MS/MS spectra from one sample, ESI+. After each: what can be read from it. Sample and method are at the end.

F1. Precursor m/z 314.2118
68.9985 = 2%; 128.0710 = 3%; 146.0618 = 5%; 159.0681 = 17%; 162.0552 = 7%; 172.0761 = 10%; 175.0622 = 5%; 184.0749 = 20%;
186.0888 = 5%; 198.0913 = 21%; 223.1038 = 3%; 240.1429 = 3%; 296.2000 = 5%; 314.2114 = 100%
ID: Level 4: C20H27NO2 | [M+H]+. Retention 401 s.
Annotated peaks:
- 128.0710: C6H10NO2+ (loss of C14H18)
- 159.0681: C10H9NO+•
- 162.0552: C9H8NO2+ (loss of C11H20)
- 172.0761: C11H10NO+ (loss of C9H18O)
- 175.0622: C10H9NO2+•
- 184.0749: C12H10NO+ (loss of C8H18O)
- 198.0913: C13H12NO+ (loss of C7H16O)
- 296.2000: C20H26NO+ (loss of H2O)
- 314.2114: precursor

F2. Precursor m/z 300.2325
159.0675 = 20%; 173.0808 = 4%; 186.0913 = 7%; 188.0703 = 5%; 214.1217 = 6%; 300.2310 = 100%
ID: Likely formula C20H29NO ([M+H]+, ion C20H30NO+). Likely class: Quinolines and derivatives. Retention 427 s.
Annotated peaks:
- 159.0675: C10H9NO+•
- 186.0913: C12H12NO+ (loss of C8H18)
- 214.1217: C14H16NO+ (loss of C6H14)
- 300.2310: precursor
Candidates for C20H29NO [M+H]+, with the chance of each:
- 1-methyl-2-n-decylquinolin-4(1h)-one, CCCCCCCCCCc1cc(=O)c2ccccc2n1C, p=30%
- 2-Undecyl-4(1H)-quinolinone, CCCCCCCCCCCc1cc(=O)c2ccccc2[nH]1, p=30%
- CCCCCCCCCCc1cc(OC)c2ccccc2n1, p=6%
- not listed, p=34%

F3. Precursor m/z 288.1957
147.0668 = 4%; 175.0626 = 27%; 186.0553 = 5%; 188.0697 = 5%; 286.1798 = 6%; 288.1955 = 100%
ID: The ion is C18H26NO2+. Likely class: Quinolines and derivatives. Retention 399 s.
Annotated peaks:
- 147.0668: C9H9NO+•
- 175.0626: C10H9NO2+•
- 188.0697: C11H10NO2+ (loss of C7H16)
- 288.1955: precursor

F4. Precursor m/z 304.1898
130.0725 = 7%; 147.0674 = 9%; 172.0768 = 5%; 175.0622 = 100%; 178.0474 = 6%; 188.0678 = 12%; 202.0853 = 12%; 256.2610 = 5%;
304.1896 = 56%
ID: The ion is C18H26NO3+. Likely class: Quinolines and derivatives. Retention 395 s.
Annotated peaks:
- 175.0622: C10H9NO2+•
- 202.0853: C12H12NO2+ (loss of C6H14O)
- 304.1896: precursor

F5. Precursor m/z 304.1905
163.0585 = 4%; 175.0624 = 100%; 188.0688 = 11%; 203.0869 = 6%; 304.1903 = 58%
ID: The ion is C18H26NO3+. Likely class: Quinolines and derivatives. Retention 393 s.
Annotated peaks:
- 175.0624: C10H9NO2+•
- 304.1903: precursor

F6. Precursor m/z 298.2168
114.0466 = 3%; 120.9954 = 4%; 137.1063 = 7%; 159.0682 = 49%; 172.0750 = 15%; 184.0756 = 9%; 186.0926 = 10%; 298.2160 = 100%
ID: Likely formula C20H27NO ([M+H]+, ion C20H28NO+). Likely class: Quinolines and derivatives. Retention 403 s.
Annotated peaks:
- 159.0682: C10H9NO+•
- 172.0750: C11H10NO+ (loss of C9H18)
- 184.0756: C12H10NO+ (loss of C8H18)
- 298.2160: precursor
Candidates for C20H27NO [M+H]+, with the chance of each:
- 2-undec-3-enyl-1H-quinolin-4-one, CCCCCCCC=CCCc1cc(=O)c2ccccc2[nH]1, p=24%
- 1-ethyl-2-[(E)-non-1-enyl]quinolin-4-one, CCCCCCCC=Cc1cc(=O)c2ccccc2n1CC, p=4%
- not listed, p=72%

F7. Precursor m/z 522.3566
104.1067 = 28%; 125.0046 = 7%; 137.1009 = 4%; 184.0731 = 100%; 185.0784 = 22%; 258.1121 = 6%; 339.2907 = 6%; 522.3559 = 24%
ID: lysophosphatidylcholine; LPC 18:1; C26H52NO7P; [M+H]+. The chain is known only by its carbons and double bonds. Retention 413 s.
Annotated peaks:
- 104.1067: C5H14NO+
- 184.0731: C5H15NO4P+
- 522.3559: precursor

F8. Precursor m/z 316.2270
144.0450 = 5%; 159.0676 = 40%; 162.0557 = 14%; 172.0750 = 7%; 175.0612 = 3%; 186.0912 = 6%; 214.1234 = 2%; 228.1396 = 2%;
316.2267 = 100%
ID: The ion is C20H30NO2+. This ion alone may not settle the call. Retention 419 s.
Annotated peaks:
- 144.0450: C9H6NO+ (loss of C11H24O)
- 159.0676: C10H9NO+•
- 172.0750: C11H10NO+ (loss of C9H20O)
- 186.0912: C12H12NO+ (loss of C8H18O)
- 316.2267: precursor

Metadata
Organism or sample type: Pseudomonas aeruginosa
MS platform: impact HD
Study design: Seven Pseudomonas aeruginosa strains (two lab strains and five cystic fibrosis clinical isolates) were grown in an artificial sputum medium (dialyzed mucin SCFM2) for 48 h. Extracts were profiled by LC-MS/MS to compare secondary metabolite production between strains.
Medium: dialyzed mucin SCFM2 artificial sputum medium
Time: 48 h
Strain: SH3A (clinical isolate)
Material: culture in artificial sputum medium
Data set: Pseudomonas aeruginosa Strains in dBSM SCFM2
Repository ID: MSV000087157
